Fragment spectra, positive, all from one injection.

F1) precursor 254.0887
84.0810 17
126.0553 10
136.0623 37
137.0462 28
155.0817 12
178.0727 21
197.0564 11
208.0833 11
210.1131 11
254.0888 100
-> The ion is C9H12N5O4+. Likely class: Imidazopyrimidines. (p = 1.00). It comes off at 0.3 min.
Fragment ions: 84.0810 = C5H10N+ loss of C4H2N4O4 | 126.0553 = C6H8NO2+ loss of C3H4N4O2 | 136.0623 = C5H6N5+ loss of C4H6O4 | 137.0462 = C5H5N4O+ loss of C4H7NO3 | 155.0817 = C7H11N2O2+ loss of C2HN3O2 | 178.0727 = C7H8N5O+ loss of C2H4O3 | 197.0564 = C8H9N2O4+ loss of CH3N3 | 208.0833 = C8H10N5O2+ loss of CH2O2 | 254.0888 = C9H12N5O4+ (precursor)

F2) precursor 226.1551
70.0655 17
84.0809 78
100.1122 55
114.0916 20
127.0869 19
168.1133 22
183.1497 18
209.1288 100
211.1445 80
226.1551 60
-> The ion is C11H20N3O2+. (p = 0.93). It comes off at 0.4 min.
Fragment ions: 70.0655 = C4H8N+ loss of C7H12N2O2 | 84.0809 = C5H10N+ loss of C6H10N2O2 | 100.1122 = C6H14N+ loss of C5H6N2O2 | 114.0916 = C6H12NO+ loss of C5H8N2O | 127.0869 = C6H11N2O+ loss of C5H9NO | 168.1133 = C8H14N3O+ loss of C3H6O | 183.1497 = C10H19N2O+ loss of HNCO | 209.1288 = C11H17N2O2+ loss of NH3 | 226.1551 = C11H20N3O2+ (precursor)

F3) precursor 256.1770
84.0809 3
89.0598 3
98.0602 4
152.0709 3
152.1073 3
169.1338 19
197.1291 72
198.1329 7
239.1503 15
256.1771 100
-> C11H22N5O2+; most likely C11H21N5O2 as [M+H]+. No structure assigned. Likely class: Carboxylic acids and derivatives. (p = 0.97). It comes off at 0.4 min.
Fragment ions: 84.0809 = C5H10N+ loss of C6H12N4O2 | 98.0602 = C5H8NO+ loss of C6H14N4O | 152.0709 = C8H10NO2+ loss of C3H12N4 | 152.1073 = C9H14NO+ loss of C2H8N4O | 169.1338 = C9H17N2O+ loss of C2H5N3O | 197.1291 = C10H17N2O2+ loss of CH5N3 | 239.1503 = C11H19N4O2+ loss of NH3 | 256.1771 = C11H22N5O2+ (precursor)
Candidates for C11H21N5O2 [M+H]+, with the chance of each: CC(C)C1NC(=O)C(CCCNC(=N)N)NC1=O (in silico), p=0.18 | other, p=0.82

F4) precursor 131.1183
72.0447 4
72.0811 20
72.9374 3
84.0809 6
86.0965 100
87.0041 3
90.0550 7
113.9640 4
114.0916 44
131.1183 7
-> The ion is C6H15N2O+. Likely class: Carboximidic acids and derivatives. Possibly formed in the source. (p = 1.00). It comes off at 0.5 min.
Fragment ions: 72.0811 = C4H10N+ loss of C2H5NO | 84.0809 = C5H10N+ loss of CH5NO | 86.0965 = C5H12N+ loss of CH3NO | 114.0916 = C6H12NO+ loss of NH3 | 131.1183 = C6H15N2O+ (precursor)

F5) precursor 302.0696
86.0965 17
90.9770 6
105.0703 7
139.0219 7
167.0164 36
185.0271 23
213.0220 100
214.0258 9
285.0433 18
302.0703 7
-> The ion is C12H16NO6S+. (p = 0.98). It comes off at 1.0 min.
Fragment ions: 86.0965 = C5H12N+ | 105.0703 = C8H9+ loss of C4H7NO6S | 139.0219 = C7H7OS+ loss of C5H9NO5 | 167.0164 = C8H7O2S+ loss of C4H9NO4 | 185.0271 = C8H9O3S+ loss of C4H7NO3 | 213.0220 = C9H9O4S+ loss of C3H7NO2 | 285.0433 = C12H13O6S+ loss of NH3 | 302.0703 = C12H16NO6S+ (precursor)
Candidates for C12H15NO6S [M+H]+, with the chance of each: NC(CSc1cc(CCC(=O)O)cc(O)c1O)C(=O)O (in silico), p=0.12 | other, p=0.88

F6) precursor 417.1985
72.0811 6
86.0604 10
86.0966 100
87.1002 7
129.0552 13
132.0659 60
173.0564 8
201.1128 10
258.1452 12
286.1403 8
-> C17H29N4O8+; most likely C17H28N4O8 as [M+H]+. No structure assigned. Likely class: Carboxylic acids and derivatives. (p = 0.98). It comes off at 1.1 min.
Fragment ions: 72.0811 = C4H10N+ | 86.0604 = C4H8NO+ | 86.0966 = C5H12N+ | 129.0552 = C6H9O3+ | 132.0659 = C5H10NO3+ | 173.0564 = C6H9N2O4+ | 201.1128 = C10H17O4+ | 258.1452 = C11H20N3O4+ loss of C6H9NO4 | 286.1403 = C12H20N3O5+ loss of C5H9NO3
Candidates for C17H28N4O8 [M+H]+, with the chance of each: CCC(C)C(NC(=O)C(CC(=O)O)NC(=O)CN)C(=O)N1CC(O)CC1C(=O)O (in silico), p=0.15 | CC(C)CC(NC(=O)C(CC(=O)O)NC(=O)CN)C(=O)N1CC(O)CC1C(=O)O (in silico), p=0.04 | other, p=0.81

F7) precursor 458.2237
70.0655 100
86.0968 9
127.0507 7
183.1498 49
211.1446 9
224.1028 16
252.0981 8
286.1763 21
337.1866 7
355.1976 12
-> C19H32N5O8+; most likely C19H31N5O8 as [M+H]+. No structure assigned. (p = 0.95). It comes off at 1.3 min.
Fragment ions: 70.0655 = C4H8N+ | 86.0968 = C5H12N+ | 127.0507 = C5H7N2O2+ | 183.1498 = C10H19N2O+ | 211.1446 = C11H19N2O2+ | 224.1028 = C10H14N3O3+ | 252.0981 = C11H14N3O4+ | 286.1763 = C13H24N3O4+ loss of C6H8N2O4 | 337.1866 = C15H29O8+ loss of C4H3N5 | 355.1976 = C16H27N4O5+ loss of C3H5NO3

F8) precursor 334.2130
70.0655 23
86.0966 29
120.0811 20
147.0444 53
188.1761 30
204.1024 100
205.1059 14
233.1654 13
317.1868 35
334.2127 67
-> C18H28N3O3+; most likely C18H27N3O3 as [M+H]+. No structure assigned. (p = 0.94). It comes off at 2.3 min.
Fragment ions: 70.0655 = C4H8N+ | 86.0966 = C5H12N+ | 120.0811 = C8H10N+ | 147.0444 = C9H7O2+ loss of C9H21N3O | 188.1761 = C9H22N3O+ loss of C9H6O2 | 204.1024 = C12H14NO2+ loss of C6H14N2O | 233.1654 = C14H21N2O+ loss of C4H7NO2 | 317.1868 = C18H25N2O3+ loss of NH3 | 334.2127 = C18H28N3O3+ (precursor)
Candidates for C18H27N3O3 [M+H]+, with the chance of each: CC(=O)NCCCCNCCCNC(=O)C=Cc1ccc(O)cc1 (in silico), p=0.12 | CC(=O)NCCCNCCCCNC(=O)C=Cc1ccc(O)cc1 (in silico), p=0.08 | other, p=0.80

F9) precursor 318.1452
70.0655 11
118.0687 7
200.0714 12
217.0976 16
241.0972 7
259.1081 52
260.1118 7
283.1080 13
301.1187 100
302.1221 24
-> C16H20N3O4+; most likely C16H16N2O4 as [M+NH4]+. No structure assigned. Likely class: Benzene and substituted derivatives. (p = 0.97). It comes off at 2.3 min.
Fragment ions: 70.0655 = C4H8N+ | 200.0714 = C12H10NO2+ loss of C4H10N2O2 | 217.0976 = C12H13N2O2+ loss of C4H7NO2 | 241.0972 = C14H13N2O2+ loss of C2H7NO2 | 259.1081 = C14H15N2O3+ loss of C2H5NO | 283.1080 = C16H15N2O3+ loss of H2O + NH3 | 301.1187 = C16H17N2O4+ loss of NH3
Candidates for C16H16N2O4 [M+NH4]+, with the chance of each: CC(=O)Nc1ccc(O)c(-c2cc(NC(C)=O)ccc2O)c1, p=0.25 | CC(=O)Nc1cc(-c2ccc(O)c(NC(C)=O)c2)ccc1O, p=0.15 | other, p=0.60

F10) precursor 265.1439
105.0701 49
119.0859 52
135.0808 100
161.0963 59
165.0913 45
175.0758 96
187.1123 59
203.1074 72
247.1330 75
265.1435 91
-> The ion is C15H21O4+. (p = 1.00). It comes off at 2.4 min.
Fragment ions: 105.0701 = C8H9+ loss of C7H12O4 | 119.0859 = C9H11+ loss of C6H10O4 | 135.0808 = C9H11O+ loss of C6H10O3 | 161.0963 = C11H13O+ loss of C4H8O3 | 165.0913 = C10H13O2+ loss of C5H8O2 | 175.0758 = C11H11O2+ loss of C4H10O2 | 187.1123 = C13H15O+ loss of C2H6O3 | 203.1074 = C13H15O2+ loss of C2H6O2 | 247.1330 = C15H19O3+ loss of H2O | 265.1435 = C15H21O4+ (precursor)

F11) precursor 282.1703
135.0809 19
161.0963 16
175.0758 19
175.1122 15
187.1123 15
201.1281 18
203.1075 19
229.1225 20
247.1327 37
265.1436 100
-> The ion is C15H24NO4+. (p = 1.00). It comes off at 2.4 min.
Fragment ions: 135.0809 = C9H11O+ loss of C6H13NO3 | 161.0963 = C11H13O+ loss of C4H11NO3 | 175.1122 = C12H15O+ loss of C3H9NO3 | 187.1123 = C13H15O+ loss of C2H9NO3 | 201.1281 = C14H17O+ loss of CH7NO3 | 203.1075 = C13H15O2+ loss of C2H9NO2 | 229.1225 = C15H17O2+ loss of 2 H2O + NH3 | 247.1327 = C15H19O3+ loss of H2O + NH3 | 265.1436 = C15H21O4+ loss of NH3

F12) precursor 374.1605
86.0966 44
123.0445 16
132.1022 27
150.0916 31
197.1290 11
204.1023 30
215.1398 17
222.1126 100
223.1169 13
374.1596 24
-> C20H24NO6+; most likely C20H23NO6 as [M+H]+. No structure assigned. (p = 0.91). It comes off at 2.4 min.
Fragment ions: 86.0966 = C5H12N+ | 123.0445 = C7H7O2+ | 132.1022 = C6H14NO2+ | 150.0916 = C9H12NO+ | 204.1023 = C12H14NO2+ loss of C8H10O4 | 222.1126 = C12H16NO3+ loss of C8H8O3 | 374.1596 = C20H24NO6+ (precursor)

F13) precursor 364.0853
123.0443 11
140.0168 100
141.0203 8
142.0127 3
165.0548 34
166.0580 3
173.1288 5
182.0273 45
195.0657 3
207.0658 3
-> C17H18NO6S+; most likely C17H17NO6S as [M+H]+. No structure assigned. (p = 0.95). It comes off at 2.7 min.
Fragment ions: 123.0443 = C7H7O2+ | 140.0168 = C6H6NOS+ | 165.0548 = C9H9O3+ loss of C8H9NO3S | 182.0273 = C8H8NO2S+ loss of C9H10O4

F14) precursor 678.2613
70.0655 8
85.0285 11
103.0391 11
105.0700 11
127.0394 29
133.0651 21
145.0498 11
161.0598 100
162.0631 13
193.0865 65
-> Precursor ion composition C29H44NO17+; no structure assigned. It comes off at 2.8 min.
Fragment ions: 85.0285 = C4H5O2+ | 103.0391 = C4H7O3+ | 105.0700 = C8H9+ | 127.0394 = C6H7O3+ | 133.0651 = C9H9O+ | 145.0498 = C6H9O4+ | 161.0598 = C10H9O2+ | 193.0865 = C11H13O3+

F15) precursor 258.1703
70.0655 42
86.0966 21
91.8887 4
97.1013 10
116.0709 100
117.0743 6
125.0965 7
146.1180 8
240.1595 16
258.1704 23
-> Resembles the [M+H]+ spectrum of 3-hydroxyundecanoyl proline (CCCCCCCCC(O)CC(=O)N1CCCC1C(=O)O, m/z 300.2169); the precursor differs by -C3H6. Ion C13H24NO4+, neutral C13H23NO4. Likely change: C3H6 fewer (shorter chain). Treat the relationship as a lead only. It comes off at 2.9 min.
Fragment ions: 70.0655 = C4H8N+ loss of C9H16O4 | 97.1013 = C7H13+ loss of C6H11NO4 | 116.0709 = C5H10NO2+ loss of C8H14O2 | 125.0965 = C8H13O+ loss of C5H11NO3 | 240.1595 = C13H22NO3+ loss of H2O | 258.1704 = C13H24NO4+ (precursor)

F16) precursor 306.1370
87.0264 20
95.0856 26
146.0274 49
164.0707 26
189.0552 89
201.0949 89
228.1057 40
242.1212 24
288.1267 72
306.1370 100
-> C13H24NO5S+; most likely C13H23NO5S as [M+H]+. No structure assigned. (p = 0.93). It comes off at 2.9 min.
Fragment ions: 87.0264 = C4H7S+ | 95.0856 = C7H11+ | 146.0274 = C5H8NO2S+ loss of C8H16O3 | 164.0707 = C9H10NO2+ loss of C4H14O3S | 201.0949 = C10H17O2S+ loss of C3H7NO3 | 228.1057 = C11H18NO2S+ loss of C2H6O3 | 242.1212 = C12H20NO2S+ loss of CH2O2 + H2O | 288.1267 = C13H22NO4S+ loss of H2O | 306.1370 = C13H24NO5S+ (precursor)

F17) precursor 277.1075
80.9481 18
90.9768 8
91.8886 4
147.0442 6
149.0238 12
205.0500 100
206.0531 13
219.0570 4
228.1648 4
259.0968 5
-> C15H17O5+; most likely C15H16O5 as [M+H]+. No structure assigned. Likely class: Coumarins and derivatives. (p = 0.90). It comes off at 3.0 min.
Fragment ions: 147.0442 = C9H7O2+ loss of C6H10O3 | 149.0238 = C8H5O3+ loss of C7H12O2 | 205.0500 = C11H9O4+ loss of C4H8O | 259.0968 = C15H15O4+ loss of H2O

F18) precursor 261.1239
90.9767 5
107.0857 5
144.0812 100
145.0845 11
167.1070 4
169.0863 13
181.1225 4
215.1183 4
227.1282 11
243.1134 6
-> C14H17N2O3+; most likely C14H16N2O3 as [M+H]+. No structure assigned. Likely class: Indoles and derivatives. (p = 0.94). It comes off at 3.1 min.
Fragment ions: 107.0857 = C8H11+ loss of C6H6N2O3 | 144.0812 = C10H10N+ loss of C4H7NO3 | 167.1070 = C10H15O2+ loss of C4H2N2O | 169.0863 = C9H13O3+ loss of C5H4N2 | 243.1134 = C14H15N2O2+ loss of H2O

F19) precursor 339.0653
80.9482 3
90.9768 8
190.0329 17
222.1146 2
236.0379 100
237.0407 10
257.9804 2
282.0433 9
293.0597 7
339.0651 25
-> C14H15N2O6S+; most likely C14H14N2O6S as [M+H]+. No structure assigned. Likely class: Carboxylic acids and derivatives. (p = 0.96). It comes off at 3.2 min.
Fragment ions: 190.0329 = C10H8NOS+ loss of C4H7NO5 | 236.0379 = C11H10NO3S+ loss of C3H5NO3 | 282.0433 = C12H12NO5S+ loss of C2H3NO | 293.0597 = C13H13N2O4S+ loss of CH2O2 | 339.0651 = C14H15N2O6S+ (precursor)

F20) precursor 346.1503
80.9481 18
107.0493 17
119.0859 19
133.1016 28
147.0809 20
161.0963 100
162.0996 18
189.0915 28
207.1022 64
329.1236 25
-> C15H24NO8+; most likely C15H20O8 as [M+NH4]+. No structure assigned. (p = 0.93). It comes off at 3.3 min.
Fragment ions: 107.0493 = C7H7O+ | 119.0859 = C9H11+ | 133.1016 = C10H13+ | 147.0809 = C10H11O+ loss of C5H13NO7 | 161.0963 = C11H13O+ loss of C4H11NO7 | 189.0915 = C12H13O2+ loss of C3H11NO6 | 207.1022 = C12H15O3+ loss of C3H9NO5 | 329.1236 = C15H21O8+ loss of NH3

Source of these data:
Species: Homo sapiens
MS platform: Q Exactive
Preparation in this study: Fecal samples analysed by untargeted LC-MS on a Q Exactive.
Clinical group: inflammatory bowel disease
Material: feces
Title: IBD Stool Samples Metabolomics
Repository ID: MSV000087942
